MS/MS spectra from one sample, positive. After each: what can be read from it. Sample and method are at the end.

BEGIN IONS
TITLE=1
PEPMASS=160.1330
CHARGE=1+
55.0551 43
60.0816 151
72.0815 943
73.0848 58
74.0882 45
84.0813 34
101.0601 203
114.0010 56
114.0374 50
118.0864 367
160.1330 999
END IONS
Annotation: Ion formula C8H18NO2+; adduct and structure open. Confidence 1.00. RT = 402 s Energy setting: 30.
Peak assignments: m/z 55.0551 C4H7+ | m/z 60.0816 C3H10N+ | m/z 72.0815 C4H10N+ (loss of C4H8O2) | m/z 101.0601 C5H9O2+ (loss of C3H9N) | m/z 118.0864 C5H12NO2+ (loss of C3H6) | m/z 160.1330 precursor

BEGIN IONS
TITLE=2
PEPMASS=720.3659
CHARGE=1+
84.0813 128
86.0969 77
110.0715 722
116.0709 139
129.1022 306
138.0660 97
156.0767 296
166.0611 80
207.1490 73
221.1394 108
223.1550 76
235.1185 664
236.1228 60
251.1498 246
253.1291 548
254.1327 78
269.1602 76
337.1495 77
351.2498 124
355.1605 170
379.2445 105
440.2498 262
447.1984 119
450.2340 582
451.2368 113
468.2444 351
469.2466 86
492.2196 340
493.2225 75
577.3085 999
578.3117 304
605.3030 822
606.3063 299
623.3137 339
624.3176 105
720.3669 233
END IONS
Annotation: Likely formula C32H49N9O10 ([M+H]+, ion C32H50N9O10+). Class: Polypeptides. Confidence 0.92. RT = 397 s Energy setting: 30.
Peak assignments: m/z 84.0813 C5H10N+ | m/z 86.0969 C5H12N+ | m/z 110.0715 C5H8N3+ | m/z 116.0709 C5H10NO2+ | m/z 129.1022 C6H13N2O+ | m/z 138.0660 C6H8N3O+ | m/z 156.0767 C6H10N3O2+ | m/z 166.0611 C7H8N3O2+ | m/z 207.1490 C12H19N2O+ | m/z 577.3085 C26H41N8O7+ | m/z 605.3030 C27H41N8O8+ | m/z 623.3137 C27H43N8O9+ (loss of C5H7NO) | m/z 720.3669 precursor

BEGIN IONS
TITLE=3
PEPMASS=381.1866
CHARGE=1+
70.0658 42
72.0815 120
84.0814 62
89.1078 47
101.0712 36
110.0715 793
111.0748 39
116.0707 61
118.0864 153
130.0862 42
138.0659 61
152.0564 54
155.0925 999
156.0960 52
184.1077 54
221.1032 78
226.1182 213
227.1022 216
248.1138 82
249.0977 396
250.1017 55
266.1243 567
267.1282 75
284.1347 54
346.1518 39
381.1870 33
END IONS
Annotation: Likely formula C16H24N6O5 ([M+H]+, ion C16H25N6O5+). Class: Carboxylic acids and derivatives. Confidence 0.98. RT = 404 s Energy setting: 30.
Peak assignments: m/z 70.0658 C4H8N+ | m/z 72.0815 C4H10N+ | m/z 84.0814 C5H10N+ | m/z 89.1078 C4H13N2+ | m/z 110.0715 C5H8N3+ | m/z 116.0707 C5H10NO2+ | m/z 118.0864 C5H12NO2+ | m/z 130.0862 C6H12NO2+ | m/z 138.0659 C6H8N3O+ | m/z 155.0925 C6H11N4O+ | m/z 184.1077 C8H14N3O2+ | m/z 221.1032 C10H13N4O2+ | m/z 226.1182 C10H16N3O3+ | m/z 227.1022 C10H15N2O4+ | m/z 248.1138 C11H14N5O2+ | m/z 249.0977 C11H13N4O3+ | m/z 266.1243 C11H16N5O3+ | m/z 284.1347 C11H18N5O4+ (loss of C5H7NO) | m/z 381.1870 precursor
Candidates for C16H24N6O5 [M+H]+, with the chance of each: NC(=O)CCC(NC(=O)C(N)Cc1cnc[nH]1)C(=O)N1CCCC1C(=O)O 0.43 | none of these 0.57

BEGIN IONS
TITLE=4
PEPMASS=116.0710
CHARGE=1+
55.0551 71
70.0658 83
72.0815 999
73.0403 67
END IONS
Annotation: Ion formula C5H10NO2+; adduct and structure open. Confidence 1.00. RT = 408 s Energy setting: 30.
Peak assignments: m/z 55.0551 C4H7+ (loss of CH3NO2) | m/z 70.0658 C4H8N+ (loss of CH2O2) | m/z 72.0815 C4H10N+ (loss of CO2)

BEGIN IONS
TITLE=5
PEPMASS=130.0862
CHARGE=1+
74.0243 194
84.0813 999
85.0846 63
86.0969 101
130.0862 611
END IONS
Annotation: Ion formula C6H12NO2+; adduct and structure open. Confidence 1.00. RT = 395 s Energy setting: 30.
Peak assignments: m/z 74.0243 C2H4NO2+ (loss of C4H8) | m/z 84.0813 C5H10N+ (loss of CH2O2) | m/z 86.0969 C5H12N+ (loss of CO2) | m/z 130.0862 precursor

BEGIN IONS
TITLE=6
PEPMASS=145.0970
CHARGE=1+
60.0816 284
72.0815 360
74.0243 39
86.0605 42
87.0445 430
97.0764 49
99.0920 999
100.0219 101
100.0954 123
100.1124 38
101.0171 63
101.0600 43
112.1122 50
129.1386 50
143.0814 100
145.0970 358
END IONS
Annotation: Likely formula C6H12N2O2 ([M+H]+, ion C6H13N2O2+). Class: Carboxylic acids and derivatives. Confidence 0.94. RT = 401 s Energy setting: 30.
Peak assignments: m/z 60.0816 C3H10N+ (loss of C3H3NO2) | m/z 72.0815 C4H10N+ (loss of C2H3NO2) | m/z 86.0605 C4H8NO+ (loss of C2H5NO) | m/z 87.0445 C4H7O2+ (loss of C2H6N2) | m/z 97.0764 C5H9N2+ (loss of CH4O2) | m/z 99.0920 C5H11N2+ (loss of CH2O2) | m/z 101.0600 C5H9O2+ (loss of CH4N2) | m/z 145.0970 precursor

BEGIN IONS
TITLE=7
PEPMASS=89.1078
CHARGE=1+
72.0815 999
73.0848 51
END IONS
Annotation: Ion formula C4H13N2+; adduct and structure open. Possibly formed in the source. Confidence 1.00. RT = 403 s Energy setting: 30.
Peak assignments: m/z 72.0815 C4H10N+ (loss of NH3)

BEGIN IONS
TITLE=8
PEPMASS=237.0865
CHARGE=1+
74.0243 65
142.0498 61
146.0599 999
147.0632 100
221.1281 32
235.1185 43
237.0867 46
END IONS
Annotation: Ion formula C11H13N2O4+; adduct and structure open. Confidence 0.99. RT = 402 s Energy setting: 30.
Peak assignments: m/z 74.0243 C2H4NO2+ | m/z 142.0498 C6H8NO3+ (loss of C5H5NO) | m/z 146.0599 C9H8NO+ (loss of C2H5NO3) | m/z 237.0867 precursor
Candidates for C11H12N2O4 [M+H]+, with the chance of each: 3-(3-hydroxy-2-oxo-2,3-dihydro-1H-indol-3-yl)-alanine, NC(CC1(O)C(=O)Nc2ccccc21)C(=O)O 0.34 | O=C(O)C(Cc1c[nH]c2ccc(O)cc12)NO 0.06 | Formylkynurenine, NC(CC(=O)c1ccccc1NC=O)C(=O)O 0.04 | none of these 0.56

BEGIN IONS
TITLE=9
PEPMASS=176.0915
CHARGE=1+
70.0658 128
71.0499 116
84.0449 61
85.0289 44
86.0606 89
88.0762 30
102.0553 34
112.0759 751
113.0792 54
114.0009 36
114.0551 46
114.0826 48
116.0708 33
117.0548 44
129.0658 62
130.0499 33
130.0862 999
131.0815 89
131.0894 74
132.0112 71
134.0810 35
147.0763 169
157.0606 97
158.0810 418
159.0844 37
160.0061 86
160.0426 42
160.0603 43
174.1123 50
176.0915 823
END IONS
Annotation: Likely formula C7H13NO4 ([M+H]+, ion C7H14NO4+). Class: Carboxylic acids and derivatives. Confidence 0.98. RT = 406 s Energy setting: 30.
Peak assignments: m/z 70.0658 C4H8N+ | m/z 71.0499 C4H7O+ | m/z 84.0449 C4H6NO+ (loss of C3H8O3) | m/z 85.0289 C4H5O2+ (loss of C3H9NO2) | m/z 86.0606 C4H8NO+ (loss of C3H6O3) | m/z 112.0759 C6H10NO+ (loss of CH2O2 + H2O) | m/z 114.0551 C5H8NO2+ (loss of C2H6O2) | m/z 117.0548 C5H9O3+ (loss of C2H5NO) | m/z 130.0862 C6H12NO2+ (loss of CH2O2) | m/z 158.0810 C7H12NO3+ (loss of H2O) | m/z 160.0603 C6H10NO4+ (loss of CH4) | m/z 176.0915 precursor
Candidates for C7H13NO4 [M+H]+, with the chance of each: 2-(ethylamino)pentanedioic acid, CCNC(CCC(=O)O)C(=O)O 0.13 | none of these 0.87

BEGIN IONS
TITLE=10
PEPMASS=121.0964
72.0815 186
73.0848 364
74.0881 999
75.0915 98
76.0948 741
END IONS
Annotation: Not annotated. RT = 398 s Energy setting: 30.

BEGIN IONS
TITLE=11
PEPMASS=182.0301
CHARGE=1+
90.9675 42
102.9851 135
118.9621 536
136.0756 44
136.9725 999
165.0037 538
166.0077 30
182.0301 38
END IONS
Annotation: Ion formula C5H12NO2S2+; adduct and structure open. Confidence 0.99. RT = 403 s Energy setting: 30.
Peak assignments: m/z 90.9675 C2H3S2+ (loss of C3H9NO2) | m/z 102.9851 C3H3O2S+ (loss of C2H9NS) | m/z 118.9621 C3H3OS2+ (loss of C2H9NO) | m/z 136.9725 C3H5O2S2+ (loss of C2H7N) | m/z 165.0037 C5H9O2S2+ (loss of NH3) | m/z 182.0301 precursor

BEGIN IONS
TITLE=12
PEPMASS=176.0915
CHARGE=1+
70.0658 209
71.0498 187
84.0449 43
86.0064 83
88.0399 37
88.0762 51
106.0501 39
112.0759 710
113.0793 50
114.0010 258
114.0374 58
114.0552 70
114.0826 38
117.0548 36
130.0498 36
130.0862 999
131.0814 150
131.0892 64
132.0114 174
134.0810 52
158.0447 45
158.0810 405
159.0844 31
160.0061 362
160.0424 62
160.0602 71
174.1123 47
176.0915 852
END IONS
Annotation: Likely formula C7H13NO4 ([M+H]+, ion C7H14NO4+). Class: Carboxylic acids and derivatives. Confidence 0.98. RT = 395 s Energy setting: 30.
Peak assignments: m/z 70.0658 C4H8N+ | m/z 71.0498 C4H7O+ | m/z 84.0449 C4H6NO+ (loss of C3H8O3) | m/z 88.0762 C4H10NO+ (loss of C3H4O3) | m/z 112.0759 C6H10NO+ (loss of CH2O2 + H2O) | m/z 114.0552 C5H8NO2+ (loss of C2H6O2) | m/z 130.0862 C6H12NO2+ (loss of CH2O2) | m/z 134.0810 C5H12NO3+ (loss of C2H2O) | m/z 158.0810 C7H12NO3+ (loss of H2O) | m/z 160.0602 C6H10NO4+ (loss of CH4) | m/z 176.0915 precursor
Candidates for C7H13NO4 [M+H]+, with the chance of each: 2-(ethylamino)pentanedioic acid, CCNC(CCC(=O)O)C(=O)O 0.13 | none of these 0.87

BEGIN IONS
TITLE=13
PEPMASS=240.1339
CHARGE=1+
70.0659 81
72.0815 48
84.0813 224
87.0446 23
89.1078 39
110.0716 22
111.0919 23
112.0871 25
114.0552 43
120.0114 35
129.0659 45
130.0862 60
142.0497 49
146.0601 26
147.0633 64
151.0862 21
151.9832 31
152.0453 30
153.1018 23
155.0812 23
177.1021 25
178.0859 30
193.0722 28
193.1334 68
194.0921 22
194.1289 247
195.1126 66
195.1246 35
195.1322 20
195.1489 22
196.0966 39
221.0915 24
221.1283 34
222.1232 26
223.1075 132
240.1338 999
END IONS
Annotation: Likely formula C11H17N3O3 ([M+H]+, ion C11H18N3O3+). Confidence 0.75. RT = 403 s Energy setting: 30.
Peak assignments: m/z 70.0659 C4H8N+ | m/z 72.0815 C4H10N+ | m/z 84.0813 C5H10N+ | m/z 87.0446 C4H7O2+ | m/z 89.1078 C4H13N2+ | m/z 110.0716 C5H8N3+ | m/z 111.0919 C6H11N2+ | m/z 112.0871 C5H10N3+ | m/z 114.0552 C5H8NO2+ | m/z 129.0659 C5H9N2O2+ | m/z 130.0862 C6H12NO2+ | m/z 142.0497 C6H8NO3+ (loss of C5H10N2) | m/z 146.0601 C9H8NO+ (loss of C2H10N2O2) | m/z 151.0862 C8H11N2O+ (loss of C3H7NO2) | m/z 152.0453 C6H6N3O2+ (loss of C5H12O) | m/z 153.1018 C8H13N2O+ (loss of C3H5NO2) | m/z 155.0812 C7H11N2O2+ (loss of C4H7NO) | m/z 177.1021 C10H13N2O+ (loss of CH5NO2) | m/z 178.0859 C10H12NO2+ (loss of CH6N2O) | m/z 194.0921 C9H12N3O2+ (loss of C2H6O) | m/z 194.1289 C10H16N3O+ (loss of CH2O2) | m/z 195.1126 C10H15N2O2+ (loss of CH3NO) | m/z 196.0966 C10H14NO3+ (loss of CH4N2) | m/z 222.1232 C11H16N3O2+ (loss of H2O) | m/z 223.1075 C11H15N2O3+ (loss of NH3) | m/z 240.1338 precursor

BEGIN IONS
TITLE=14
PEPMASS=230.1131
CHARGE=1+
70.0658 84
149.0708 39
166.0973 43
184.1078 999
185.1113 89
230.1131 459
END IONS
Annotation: Likely formula C9H15N3O4 ([M+H]+, ion C9H16N3O4+). Class: Carboxylic acids and derivatives. Confidence 0.90. RT = 397 s Energy setting: 30.
Peak assignments: m/z 70.0658 C4H8N+ | m/z 166.0973 C8H12N3O+ (loss of CH2O2 + H2O) | m/z 184.1078 C8H14N3O2+ (loss of CH2O2) | m/z 230.1131 precursor

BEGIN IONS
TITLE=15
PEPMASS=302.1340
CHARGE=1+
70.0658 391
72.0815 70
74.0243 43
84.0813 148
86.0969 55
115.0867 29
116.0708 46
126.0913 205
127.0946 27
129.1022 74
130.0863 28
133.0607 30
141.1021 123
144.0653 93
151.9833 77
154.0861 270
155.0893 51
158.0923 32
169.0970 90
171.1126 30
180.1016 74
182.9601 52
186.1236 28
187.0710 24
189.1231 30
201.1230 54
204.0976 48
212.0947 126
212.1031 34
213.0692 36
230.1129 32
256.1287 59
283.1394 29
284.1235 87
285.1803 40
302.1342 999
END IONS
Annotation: Best formula C12H19N3O6 as [M+H]+; not identified further. RT = 398 s Energy setting: 30.
Peak assignments: m/z 70.0658 C4H8N+ | m/z 72.0815 C4H10N+ | m/z 74.0243 C2H4NO2+ | m/z 84.0813 C5H10N+ | m/z 86.0969 C5H12N+ | m/z 115.0867 C5H11N2O+ | m/z 116.0708 C5H10NO2+ | m/z 126.0913 C7H12NO+ | m/z 129.1022 C6H13N2O+ | m/z 130.0863 C6H12NO2+ | m/z 133.0607 C4H9N2O3+ | m/z 141.1021 C7H13N2O+ | m/z 144.0653 C6H10NO3+ | m/z 154.0861 C8H12NO2+ | m/z 158.0923 C6H12N3O2+ | m/z 169.0970 C8H13N2O2+ | m/z 171.1126 C8H15N2O2+ | m/z 180.1016 C10H14NO2+ | m/z 186.1236 C8H16N3O2+ | m/z 187.0710 C7H11N2O4+ | m/z 189.1231 C8H17N2O3+ | m/z 201.1230 C9H17N2O3+ | m/z 204.0976 C7H14N3O4+ (loss of C5H6O2) | m/z 212.1031 C9H14N3O3+ (loss of C3H6O3) | m/z 230.1129 C9H16N3O4+ (loss of C3H4O2) | m/z 256.1287 C11H18N3O4+ (loss of CH2O2) | m/z 284.1235 C12H18N3O5+ (loss of H2O) | m/z 302.1342 precursor

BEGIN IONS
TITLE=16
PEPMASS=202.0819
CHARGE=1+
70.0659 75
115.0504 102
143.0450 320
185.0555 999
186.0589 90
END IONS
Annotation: Ion formula C7H12N3O4+; adduct and structure open. Confidence 1.00. RT = 405 s Energy setting: 30.
Peak assignments: m/z 70.0659 C4H8N+ | m/z 115.0504 C4H7N2O2+ (loss of C3H5NO2) | m/z 143.0450 C5H7N2O3+ (loss of C2H5NO) | m/z 185.0555 C7H9N2O4+ (loss of NH3)

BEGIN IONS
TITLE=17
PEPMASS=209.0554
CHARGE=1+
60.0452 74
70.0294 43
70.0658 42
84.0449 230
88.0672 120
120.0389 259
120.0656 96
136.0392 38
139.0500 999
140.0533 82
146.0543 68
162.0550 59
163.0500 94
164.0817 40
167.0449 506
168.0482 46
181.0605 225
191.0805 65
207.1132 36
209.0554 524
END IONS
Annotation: Ion formula C9H9N2O4+; adduct and structure open. Confidence 0.97. RT = 393 s Energy setting: 30.
Peak assignments: m/z 70.0294 C3H4NO+ | m/z 84.0449 C4H6NO+ | m/z 139.0500 C6H7N2O2+ (loss of C3H2O2) | m/z 163.0500 C8H7N2O2+ (loss of CH2O2) | m/z 167.0449 C7H7N2O3+ (loss of C2H2O) | m/z 181.0605 C8H9N2O3+ (loss of CO) | m/z 209.0554 precursor

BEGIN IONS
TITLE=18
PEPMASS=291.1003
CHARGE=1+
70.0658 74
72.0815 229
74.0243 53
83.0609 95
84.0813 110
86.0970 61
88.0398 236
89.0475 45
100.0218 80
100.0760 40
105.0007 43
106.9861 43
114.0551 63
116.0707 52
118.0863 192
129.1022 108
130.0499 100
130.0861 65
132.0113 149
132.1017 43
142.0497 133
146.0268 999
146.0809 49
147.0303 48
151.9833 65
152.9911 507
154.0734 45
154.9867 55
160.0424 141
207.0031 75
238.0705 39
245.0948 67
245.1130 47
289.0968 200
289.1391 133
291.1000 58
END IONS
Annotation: Likely formula C11H18N2O5S ([M+H]+, ion C11H19N2O5S+). Class: Carboxylic acids and derivatives. Confidence 0.99. RT = 399 s Energy setting: 30.
Peak assignments: m/z 70.0658 C4H8N+ | m/z 72.0815 C4H10N+ | m/z 74.0243 C2H4NO2+ | m/z 83.0609 C4H7N2+ | m/z 84.0813 C5H10N+ | m/z 86.0970 C5H12N+ | m/z 88.0398 C3H6NO2+ | m/z 100.0218 C4H6NS+ | m/z 105.0007 C3H5O2S+ | m/z 114.0551 C5H8NO2+ | m/z 116.0707 C5H10NO2+ | m/z 118.0863 C5H12NO2+ | m/z 129.1022 C6H13N2O+ | m/z 130.0499 C5H8NO3+ | m/z 130.0861 C6H12NO2+ | m/z 132.0113 C4H6NO2S+ | m/z 132.1017 C6H14NO2+ | m/z 142.0497 C6H8NO3+ | m/z 146.0268 C5H8NO2S+ | m/z 146.0809 C6H12NO3+ | m/z 160.0424 C6H10NO2S+ | m/z 245.0948 C10H17N2O3S+ (loss of CH2O2) | m/z 245.1130 C10H17N2O5+ (loss of CH2S) | m/z 291.1000 precursor
Candidates for C11H18N2O5S [M+H]+, with the chance of each: CC(C)C(NC(=O)C1CSCC(C(=O)O)N1)C(=O)O (in silico) 0.11 | none of these 0.89

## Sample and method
Organism: Mus musculus gut microbiota
MS platform: Thermo Q Exactive Orbitrap
Treatment: 13C-cellulose
Method: HILIC positive mode
Time: 24 h
Material: culture medium of fecal microbiota
Dose: 4 g/L
Sample metadata: matrix: Media
Project: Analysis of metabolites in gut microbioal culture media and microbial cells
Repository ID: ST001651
